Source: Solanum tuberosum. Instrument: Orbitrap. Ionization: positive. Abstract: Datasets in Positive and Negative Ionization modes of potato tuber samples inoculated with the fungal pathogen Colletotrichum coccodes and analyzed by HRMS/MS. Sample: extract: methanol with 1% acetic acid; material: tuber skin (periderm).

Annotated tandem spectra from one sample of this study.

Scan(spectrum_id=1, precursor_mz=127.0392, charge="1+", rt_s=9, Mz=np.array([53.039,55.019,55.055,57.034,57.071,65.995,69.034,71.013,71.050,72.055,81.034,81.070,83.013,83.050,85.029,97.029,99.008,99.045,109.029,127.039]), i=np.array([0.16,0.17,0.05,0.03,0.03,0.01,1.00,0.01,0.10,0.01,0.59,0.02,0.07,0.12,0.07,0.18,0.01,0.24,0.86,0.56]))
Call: Ion formula C6H7O3+; adduct and structure open.
Peaks:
  127.039 = C6H7O3+ precursor
  109.029 = C6H5O2+
  99.045 = C5H7O2+
  97.029 = C5H5O2+
  85.029 = C4H5O2+
  83.050 = C5H7O+
  83.013 = C4H3O2+
  81.034 = C5H5O+
  71.050 = C4H7O+
  69.034 = C4H5O+
  55.055 = C4H7+
  55.019 = C3H3O+
  53.039 = C4H5+

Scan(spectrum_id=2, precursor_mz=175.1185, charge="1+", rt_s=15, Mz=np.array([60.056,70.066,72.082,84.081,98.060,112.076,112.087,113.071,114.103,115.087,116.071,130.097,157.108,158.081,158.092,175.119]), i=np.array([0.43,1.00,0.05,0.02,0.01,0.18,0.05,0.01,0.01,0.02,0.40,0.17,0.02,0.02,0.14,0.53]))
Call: C6H14N4O2, seen as [M+H]+. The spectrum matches Arginine, N=C(N)NCCCC(N)C(=O)O (MSI level 2). (Carboxylic acids and derivatives).
Peaks:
  175.119 = C6H15N4O2+ precursor
  158.092 = C6H12N3O2+
  157.108 = C6H13N4O+
  130.097 = C5H12N3O+
  116.071 = C5H10NO2+ (piece *CCCC(N)C(=O)O)
  115.087 = C5H11N2O+
  114.103 = C5H12N3+
  113.071 = C5H9N2O+
  112.087 = C5H10N3+
  98.060 = C5H8NO+
  72.082 = C4H10N+
  70.066 = C4H8N+

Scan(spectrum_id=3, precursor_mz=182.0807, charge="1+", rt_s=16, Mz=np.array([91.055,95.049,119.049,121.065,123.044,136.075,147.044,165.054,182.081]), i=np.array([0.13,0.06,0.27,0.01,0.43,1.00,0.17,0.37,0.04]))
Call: Ion formula C9H12NO3+; adduct and structure open. Class: Carboxylic acids and derivatives.
Peaks:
  182.081 = C9H12NO3+ precursor
  165.054 = C9H9O3+
  147.044 = C9H7O2+
  136.075 = C8H10NO+
  123.044 = C7H7O2+
  119.049 = C8H7O+
  95.049 = C6H7O+
  91.055 = C7H7+

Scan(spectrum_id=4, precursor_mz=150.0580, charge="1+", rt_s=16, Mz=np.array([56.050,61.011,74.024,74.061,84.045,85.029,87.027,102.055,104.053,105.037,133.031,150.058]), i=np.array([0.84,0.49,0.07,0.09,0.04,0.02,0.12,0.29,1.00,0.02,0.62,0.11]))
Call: C5H11NO2S, seen as [M+H]+. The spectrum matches Methionine, CSCCC(N)C(=O)O (MSI level 2).
Peaks:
  150.058 = C5H12NO2S+ precursor
  133.031 = C5H9O2S+
  105.037 = C4H9OS+
  104.053 = C4H10NS+
  102.055 = C4H8NO2+
  87.027 = C4H7S+
  85.029 = C4H5O2+
  84.045 = C4H6NO+
  74.061 = C3H8NO+
  74.024 = C2H4NO2+
  61.011 = C2H5S+
  56.050 = C3H6N+

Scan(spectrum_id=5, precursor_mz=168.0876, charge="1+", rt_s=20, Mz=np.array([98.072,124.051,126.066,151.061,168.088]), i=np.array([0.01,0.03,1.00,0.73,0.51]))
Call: Likely formula C6H9N5O ([M+H]+, ion C6H10N5O+). Class: Diazines.
Peaks:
  168.088 = C6H10N5O+ precursor
  151.061 = C6H7N4O+
  126.066 = C5H8N3O+

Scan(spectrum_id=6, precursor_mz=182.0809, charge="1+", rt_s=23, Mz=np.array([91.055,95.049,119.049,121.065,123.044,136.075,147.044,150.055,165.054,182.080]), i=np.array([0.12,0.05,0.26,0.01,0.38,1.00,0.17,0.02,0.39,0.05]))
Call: Ion formula C9H12NO3+; adduct and structure open. Class: Carboxylic acids and derivatives.
Peaks:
  182.080 = C9H12NO3+ precursor
  165.054 = C9H9O3+
  147.044 = C9H7O2+
  136.075 = C8H10NO+
  123.044 = C7H7O2+
  119.049 = C8H7O+
  95.049 = C6H7O+
  91.055 = C7H7+

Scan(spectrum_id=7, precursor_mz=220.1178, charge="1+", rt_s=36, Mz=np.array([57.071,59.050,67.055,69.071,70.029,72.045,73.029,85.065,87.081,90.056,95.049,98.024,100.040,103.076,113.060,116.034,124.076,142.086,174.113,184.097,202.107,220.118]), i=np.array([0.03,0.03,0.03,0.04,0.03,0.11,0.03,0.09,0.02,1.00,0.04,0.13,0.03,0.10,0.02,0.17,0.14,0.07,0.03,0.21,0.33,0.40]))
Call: Putatively pantothenic acid (C9H17NO5, [M+H]+): CC(C)(CO)C(O)C(=O)NCCC(=O)O. Compound class: Organic oxygen compounds > Organooxygen compounds.
Peaks:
  220.118 = C9H18NO5+ precursor
  202.107 = C9H16NO4+
  184.097 = C9H14NO3+
  174.113 = C8H16NO3+
  142.086 = C7H12NO2+
  124.076 = C7H10NO+
  116.034 = C4H6NO3+ (piece *C(=O)NCCC(=O)O)
  113.060 = C6H9O2+
  103.076 = C5H11O2+ (piece *C(O)C(C)(C)CO)
  100.040 = C4H6NO2+
  98.024 = C4H4NO2+
  95.049 = C6H7O+
  90.056 = C3H8NO2+
  87.081 = C5H11O+
  85.065 = C5H9O+
  73.029 = C3H5O2+
  72.045 = C3H6NO+
  70.029 = C3H4NO+
  69.071 = C5H9+
  67.055 = C5H7+
  59.050 = C3H7O+
  57.071 = C4H9+

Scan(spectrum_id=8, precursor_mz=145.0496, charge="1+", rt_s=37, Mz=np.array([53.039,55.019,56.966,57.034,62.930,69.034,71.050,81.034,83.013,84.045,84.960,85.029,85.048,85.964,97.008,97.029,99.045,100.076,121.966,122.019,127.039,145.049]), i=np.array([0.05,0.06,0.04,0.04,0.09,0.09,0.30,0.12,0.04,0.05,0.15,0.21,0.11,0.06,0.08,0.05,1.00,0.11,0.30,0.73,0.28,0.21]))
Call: Ion formula C6H9O4+; adduct and structure open.
Peaks:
  145.049 = C6H9O4+ precursor
  127.039 = C6H7O3+
  99.045 = C5H7O2+
  97.029 = C5H5O2+
  85.029 = C4H5O2+
  83.013 = C4H3O2+
  81.034 = C5H5O+
  71.050 = C4H7O+
  69.034 = C4H5O+
  57.034 = C3H5O+
  55.019 = C3H3O+
  53.039 = C4H5+

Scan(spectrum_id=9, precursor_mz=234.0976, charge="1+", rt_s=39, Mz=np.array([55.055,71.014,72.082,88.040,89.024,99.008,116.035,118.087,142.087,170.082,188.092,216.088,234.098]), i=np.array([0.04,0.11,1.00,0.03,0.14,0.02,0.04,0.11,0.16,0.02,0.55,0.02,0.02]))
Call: Likely formula C9H15NO6 ([M+H]+, ion C9H16NO6+). Class: Carboxylic acids and derivatives.
Peaks:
  234.098 = C9H16NO6+ precursor
  188.092 = C8H14NO4+
  142.087 = C7H12NO2+
  118.087 = C5H12NO2+
  116.035 = C4H6NO3+
  89.024 = C3H5O3+
  72.082 = C4H10N+
  71.014 = C3H3O2+
Ranked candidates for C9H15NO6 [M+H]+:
  0.45 CC(C)C(NC(=O)CC(O)C(=O)O)C(=O)O
  0.26 CC(C)C(NC(=O)C(O)CC(=O)O)C(=O)O
  0.29 other

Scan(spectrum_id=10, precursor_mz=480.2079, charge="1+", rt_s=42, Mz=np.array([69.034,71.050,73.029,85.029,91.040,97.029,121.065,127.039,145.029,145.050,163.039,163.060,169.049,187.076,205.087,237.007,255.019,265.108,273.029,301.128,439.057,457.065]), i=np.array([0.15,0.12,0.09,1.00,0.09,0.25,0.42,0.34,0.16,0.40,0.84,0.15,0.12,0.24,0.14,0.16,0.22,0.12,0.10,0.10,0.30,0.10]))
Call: Ion formula C20H34NO12+; adduct and structure open.
Peaks:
  301.128 = C14H21O7+
  205.087 = C12H13O3+
  187.076 = C12H11O2+
  169.049 = C8H9O4+
  163.060 = C6H11O5+
  163.039 = C9H7O3+
  145.050 = C6H9O4+
  145.029 = C9H5O2+
  127.039 = C6H7O3+
  121.065 = C8H9O+
  97.029 = C5H5O2+
  91.040 = C3H7O3+
  85.029 = C4H5O2+
  73.029 = C3H5O2+
  71.050 = C4H7O+
  69.034 = C4H5O+

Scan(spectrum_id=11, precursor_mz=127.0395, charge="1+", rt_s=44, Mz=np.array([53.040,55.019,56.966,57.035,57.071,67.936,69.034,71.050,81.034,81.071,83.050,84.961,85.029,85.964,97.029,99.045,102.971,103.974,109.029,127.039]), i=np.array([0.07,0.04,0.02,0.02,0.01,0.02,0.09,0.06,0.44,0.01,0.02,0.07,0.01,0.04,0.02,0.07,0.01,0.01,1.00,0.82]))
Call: Ion formula C6H7O3+; adduct and structure open.
Peaks:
  127.039 = C6H7O3+ precursor
  109.029 = C6H5O2+
  99.045 = C5H7O2+
  81.034 = C5H5O+
  71.050 = C4H7O+
  69.034 = C4H5O+
  53.040 = C4H5+

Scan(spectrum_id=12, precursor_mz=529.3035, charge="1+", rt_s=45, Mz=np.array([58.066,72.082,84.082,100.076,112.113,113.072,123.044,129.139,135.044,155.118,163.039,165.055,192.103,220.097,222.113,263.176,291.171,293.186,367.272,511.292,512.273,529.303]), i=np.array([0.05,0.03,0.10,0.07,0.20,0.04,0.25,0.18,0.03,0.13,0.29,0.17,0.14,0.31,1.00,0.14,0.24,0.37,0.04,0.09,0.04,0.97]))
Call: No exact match. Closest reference: Kukoamine B, NCCCN(CCCCNCCCNC(=O)CCc1ccc(O)c(O)c1)C(=O)CCc1ccc(O)c(O)c1 ([M+H]+ 531.3177), shifted by -2.0157 (-H2). 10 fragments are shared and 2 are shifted. Likely C28H40N4O6, observed as [M+H]+. The scaffold is a hypothesis.
Peaks:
  529.303 = C28H41N4O6+ precursor
  367.272 = C19H35N4O3+
  293.186 = C16H25N2O3+
  291.171 = C16H23N2O3+
  222.113 = C12H16NO3+
  220.097 = C12H14NO3+
  165.055 = C9H9O3+
  163.039 = C9H7O3+
  135.044 = C8H7O2+
  129.139 = C7H17N2+
  123.044 = C7H7O2+
  112.113 = C7H14N+
  100.076 = C5H10NO+
  84.082 = C5H10N+
  72.082 = C4H10N+
  58.066 = C3H8N+

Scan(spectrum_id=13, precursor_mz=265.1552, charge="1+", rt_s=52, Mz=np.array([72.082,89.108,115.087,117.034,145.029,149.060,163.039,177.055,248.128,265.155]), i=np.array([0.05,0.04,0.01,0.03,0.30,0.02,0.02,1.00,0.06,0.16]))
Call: Level 2: Feruloylputrescine | C14H20N2O3 | [M+H]+ | COc1cc(C=CC(=O)NCCCCN)ccc1O.
Peaks:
  265.155 = C14H21N2O3+ precursor
  248.128 = C14H18NO3+
  177.055 = C10H9O3+ feruloyl acylium
  145.029 = C9H5O2+
  117.034 = C8H5O+
  115.087 = C5H11N2O+ (piece *C(=O)NCCCCN)
  89.108 = C4H13N2+ (piece *NCCCCN)
  72.082 = C4H10N+ (piece *CCCCN)

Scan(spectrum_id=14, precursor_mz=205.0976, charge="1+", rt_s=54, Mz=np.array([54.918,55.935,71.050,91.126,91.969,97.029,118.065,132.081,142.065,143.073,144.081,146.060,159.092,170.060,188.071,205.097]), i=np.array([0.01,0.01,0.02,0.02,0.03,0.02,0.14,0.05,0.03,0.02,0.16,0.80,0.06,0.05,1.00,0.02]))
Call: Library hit: Tryptophan; C11H12N2O2; [M+H]+; [nH]1cc(CC(N)C(=O)O)c2ccccc12. The isomer O=C(O)CNCc1c[nH]c2ccccc12 fits about as well. Class: Organoheterocyclic compounds > Indoles and derivatives.
Peaks:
  205.097 = C11H13N2O2+ precursor
  188.071 = C11H10NO2+
  170.060 = C11H8NO+
  159.092 = C10H11N2+
  146.060 = C9H8NO+
  144.081 = C10H10N+
  142.065 = C10H8N+
  132.081 = C9H10N+
  118.065 = C8H8N+

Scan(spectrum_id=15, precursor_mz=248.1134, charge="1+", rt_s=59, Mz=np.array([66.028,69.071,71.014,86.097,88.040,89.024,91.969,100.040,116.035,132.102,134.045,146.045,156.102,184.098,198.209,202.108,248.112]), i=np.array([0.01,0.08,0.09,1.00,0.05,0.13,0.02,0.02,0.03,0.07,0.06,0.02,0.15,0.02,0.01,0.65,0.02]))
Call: Level 3: related to the [M+H]+ ion of 2-(3-carboxypropanoylamino)-3-methylpentanoic acid, CCC(C)C(NC(=O)CCC(=O)O)C(=O)O, with +O (+15.9949 Da). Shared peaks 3, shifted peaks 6. Formula C10H17NO6, [M+H]+. Treat the relationship as a lead only.
Peaks:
  248.112 = C10H18NO6+ precursor
  202.108 = C9H16NO4+
  184.098 = C9H14NO3+
  134.045 = C4H8NO4+
  132.102 = C6H14NO2+
  116.035 = C4H6NO3+
  100.040 = C4H6NO2+
  89.024 = C3H5O3+
  88.040 = C3H6NO2+
  86.097 = C5H12N+
  71.014 = C3H3O2+
  69.071 = C5H9+

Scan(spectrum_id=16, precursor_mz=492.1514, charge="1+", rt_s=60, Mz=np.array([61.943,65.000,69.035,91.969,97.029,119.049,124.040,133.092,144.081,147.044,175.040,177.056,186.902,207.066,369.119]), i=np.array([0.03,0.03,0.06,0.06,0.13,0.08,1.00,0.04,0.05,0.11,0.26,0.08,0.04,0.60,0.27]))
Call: Likely formula C23H25NO11 ([M+H]+, ion C23H26NO11+). Class: Cinnamic acids and derivatives.
Peaks:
  369.119 = C17H21O9+
  207.066 = C11H11O4+
  177.056 = C10H9O3+
  175.040 = C10H7O3+
  147.044 = C9H7O2+
  144.081 = C10H10N+
  124.040 = C6H6NO2+
  119.049 = C8H7O+
  97.029 = C5H5O2+
  69.035 = C4H5O+
Ranked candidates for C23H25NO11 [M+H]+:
  0.21 COc1cc(C=CC(=O)OCC2OC(OC(=O)c3cccnc3)C(O)C(O)C2O)cc(OC)c1O (in silico)
  0.79 other

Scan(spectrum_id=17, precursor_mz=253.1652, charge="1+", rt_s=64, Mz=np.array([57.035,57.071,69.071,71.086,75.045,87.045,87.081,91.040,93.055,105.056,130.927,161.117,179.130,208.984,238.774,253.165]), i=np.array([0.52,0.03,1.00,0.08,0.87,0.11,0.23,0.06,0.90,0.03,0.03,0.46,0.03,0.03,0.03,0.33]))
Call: Likely formula C11H24O6 ([M+H]+, ion C11H25O6+).
Peaks:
  253.165 = C11H25O6+ precursor
  161.117 = C8H17O3+
  93.055 = C3H9O3+
  91.040 = C3H7O3+
  87.081 = C5H11O+
  87.045 = C4H7O2+
  75.045 = C3H7O2+
  71.086 = C5H11+
  69.071 = C5H9+
  57.035 = C3H5O+
Ranked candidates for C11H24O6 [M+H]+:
  0.18 CC(C)(COCC(O)CO)COCC(O)CO
  0.13 3-[5-(2,3-dihydroxypropoxy)pentoxy]propane-1,2-diol, OCC(O)COCCCCCOCC(O)CO
  0.07 3-[2-(2,3-dihydroxypropoxymethyl)butoxy]propane-1,2-diol, CCC(COCC(O)CO)COCC(O)CO
  0.62 other

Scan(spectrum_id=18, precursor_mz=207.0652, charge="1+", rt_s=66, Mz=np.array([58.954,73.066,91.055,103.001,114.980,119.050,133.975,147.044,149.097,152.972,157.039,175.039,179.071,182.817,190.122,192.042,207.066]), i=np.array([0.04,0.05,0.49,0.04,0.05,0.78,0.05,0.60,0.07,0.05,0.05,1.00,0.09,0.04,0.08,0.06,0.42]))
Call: Ion formula C11H11O4+; adduct and structure open. Class: Cinnamic acids and derivatives.
Peaks:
  207.066 = C11H11O4+ precursor
  179.071 = C10H11O3+
  175.039 = C10H7O3+
  147.044 = C9H7O2+
  119.050 = C8H7O+
  91.055 = C7H7+

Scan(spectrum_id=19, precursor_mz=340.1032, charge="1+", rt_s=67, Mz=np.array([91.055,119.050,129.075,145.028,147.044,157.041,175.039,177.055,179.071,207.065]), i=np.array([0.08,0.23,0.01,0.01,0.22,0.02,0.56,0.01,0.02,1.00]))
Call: Ion formula C15H18NO8+; adduct and structure open.
Peaks:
  207.065 = C11H11O4+
  175.039 = C10H7O3+
  147.044 = C9H7O2+
  119.050 = C8H7O+
  91.055 = C7H7+

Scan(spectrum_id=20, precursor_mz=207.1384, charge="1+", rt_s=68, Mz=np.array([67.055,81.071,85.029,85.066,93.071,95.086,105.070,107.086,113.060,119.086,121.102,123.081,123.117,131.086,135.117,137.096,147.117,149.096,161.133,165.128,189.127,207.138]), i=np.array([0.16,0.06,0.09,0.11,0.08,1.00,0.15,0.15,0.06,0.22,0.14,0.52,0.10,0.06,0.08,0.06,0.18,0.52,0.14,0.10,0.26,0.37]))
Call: Ion formula C13H19O2+; adduct and structure open.
Peaks:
  207.138 = C13H19O2+ precursor
  189.127 = C13H17O+
  165.128 = C11H17O+
  161.133 = C12H17+
  149.096 = C10H13O+
  147.117 = C11H15+
  137.096 = C9H13O+
  135.117 = C10H15+
  131.086 = C10H11+
  123.117 = C9H15+
  123.081 = C8H11O+
  121.102 = C9H13+
  119.086 = C9H11+
  113.060 = C6H9O2+
  107.086 = C8H11+
  105.070 = C8H9+
  95.086 = C7H11+
  93.071 = C7H9+
  85.066 = C5H9O+
  85.029 = C4H5O2+
  81.071 = C6H9+
  67.055 = C5H7+

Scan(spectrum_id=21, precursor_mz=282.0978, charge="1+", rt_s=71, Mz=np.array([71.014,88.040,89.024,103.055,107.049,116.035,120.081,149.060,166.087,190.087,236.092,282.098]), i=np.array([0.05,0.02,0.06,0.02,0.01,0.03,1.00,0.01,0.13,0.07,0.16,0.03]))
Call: Likely formula C13H15NO6 ([M+H]+, ion C13H16NO6+). Class: Carboxylic acids and derivatives.
Peaks:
  282.098 = C13H16NO6+ precursor
  236.092 = C12H14NO4+
  190.087 = C11H12NO2+
  166.087 = C9H12NO2+
  120.081 = C8H10N+
  89.024 = C3H5O3+
  71.014 = C3H3O2+
Ranked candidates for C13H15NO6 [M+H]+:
  0.18 O=C(CC(O)C(=O)O)NC(Cc1ccccc1)C(=O)O (in silico)
  0.05 O=C(O)CC(O)C(=O)NC(Cc1ccccc1)C(=O)O (in silico)
  0.77 other

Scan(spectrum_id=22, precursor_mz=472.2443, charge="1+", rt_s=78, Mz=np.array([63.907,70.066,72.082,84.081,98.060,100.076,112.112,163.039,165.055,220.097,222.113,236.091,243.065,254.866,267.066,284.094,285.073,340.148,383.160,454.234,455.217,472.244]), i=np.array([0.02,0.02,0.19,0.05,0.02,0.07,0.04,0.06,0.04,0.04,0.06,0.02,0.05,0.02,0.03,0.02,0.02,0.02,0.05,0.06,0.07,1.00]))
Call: Likely formula C25H33N3O6 ([M+H]+, ion C25H34N3O6+).
Peaks:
  472.244 = C25H34N3O6+ precursor
  455.217 = C25H31N2O6+
  454.234 = C25H32N3O5+
  383.160 = C21H23N2O5+
  340.148 = C24H20O2+•
  284.094 = C16H14NO4+
  267.066 = C16H11O4+
  243.065 = C14H11O4+
  236.091 = C12H14NO4+
  222.113 = C12H16NO3+
  220.097 = C12H14NO3+
  165.055 = C9H9O3+
  163.039 = C9H7O3+
  112.112 = C7H14N+
  100.076 = C5H10NO+
  98.060 = C5H8NO+
  84.081 = C5H10N+
  72.082 = C4H10N+
  70.066 = C4H8N+
Ranked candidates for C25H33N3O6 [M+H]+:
  0.45 O=C1CCc2cc(O)c(O)cc2C(c2ccc(O)c(O)c2)CC(=O)NCCCCNCCCN1
  0.03 O=C1CCc2cc(O)c(O)c(c2)Oc2cc(ccc2O)CCC(=O)NCCCNCCCCN1 (in silico)
  0.52 other

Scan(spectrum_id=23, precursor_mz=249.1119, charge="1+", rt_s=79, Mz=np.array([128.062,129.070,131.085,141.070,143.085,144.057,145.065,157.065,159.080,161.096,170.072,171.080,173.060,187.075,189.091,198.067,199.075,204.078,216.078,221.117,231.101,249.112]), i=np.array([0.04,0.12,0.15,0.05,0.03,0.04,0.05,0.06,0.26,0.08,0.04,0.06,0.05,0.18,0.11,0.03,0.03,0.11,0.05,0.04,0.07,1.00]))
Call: Ion formula C14H17O4+; adduct and structure open.
Peaks:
  249.112 = C14H17O4+ precursor
  231.101 = C14H15O3+
  221.117 = C13H17O3+
  216.078 = C13H12O3+•
  204.078 = C12H12O3+•
  199.075 = C13H11O2+
  198.067 = C13H10O2+•
  189.091 = C12H13O2+
  187.075 = C12H11O2+
  173.060 = C11H9O2+
  171.080 = C12H11O+
  170.072 = C12H10O+•
  161.096 = C11H13O+
  159.080 = C11H11O+
  157.065 = C11H9O+
  145.065 = C10H9O+
  144.057 = C10H8O+•
  143.085 = C11H11+
  141.070 = C11H9+
  131.085 = C10H11+
  129.070 = C10H9+
  128.062 = C10H8+•

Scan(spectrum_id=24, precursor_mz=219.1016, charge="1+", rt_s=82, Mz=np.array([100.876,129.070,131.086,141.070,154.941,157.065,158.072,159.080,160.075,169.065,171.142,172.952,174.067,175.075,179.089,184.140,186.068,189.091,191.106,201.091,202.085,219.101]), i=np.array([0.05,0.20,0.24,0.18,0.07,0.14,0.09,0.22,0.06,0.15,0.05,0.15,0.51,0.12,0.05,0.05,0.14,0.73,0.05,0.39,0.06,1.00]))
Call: Ion formula C13H15O3+; adduct and structure open.
Peaks:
  219.101 = C13H15O3+ precursor
  201.091 = C13H13O2+
  191.106 = C12H15O2+
  189.091 = C12H13O2+
  186.068 = C12H10O2+•
  175.075 = C11H11O2+
  174.067 = C11H10O2+•
  169.065 = C12H9O+
  159.080 = C11H11O+
  158.072 = C11H10O+•
  157.065 = C11H9O+
  141.070 = C11H9+
  131.086 = C10H11+
  129.070 = C10H9+

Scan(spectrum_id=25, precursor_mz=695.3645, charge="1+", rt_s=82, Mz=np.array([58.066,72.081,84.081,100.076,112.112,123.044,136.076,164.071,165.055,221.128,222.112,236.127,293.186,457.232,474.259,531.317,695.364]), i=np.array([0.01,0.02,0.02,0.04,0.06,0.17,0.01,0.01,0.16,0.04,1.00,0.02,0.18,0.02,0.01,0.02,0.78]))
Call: Ion formula C37H51N4O9+; adduct and structure open. Class: Phenols.
Peaks:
  695.364 = C37H51N4O9+ precursor
  293.186 = C16H25N2O3+
  222.112 = C12H16NO3+
  165.055 = C9H9O3+
  123.044 = C7H7O2+
  112.112 = C7H14N+
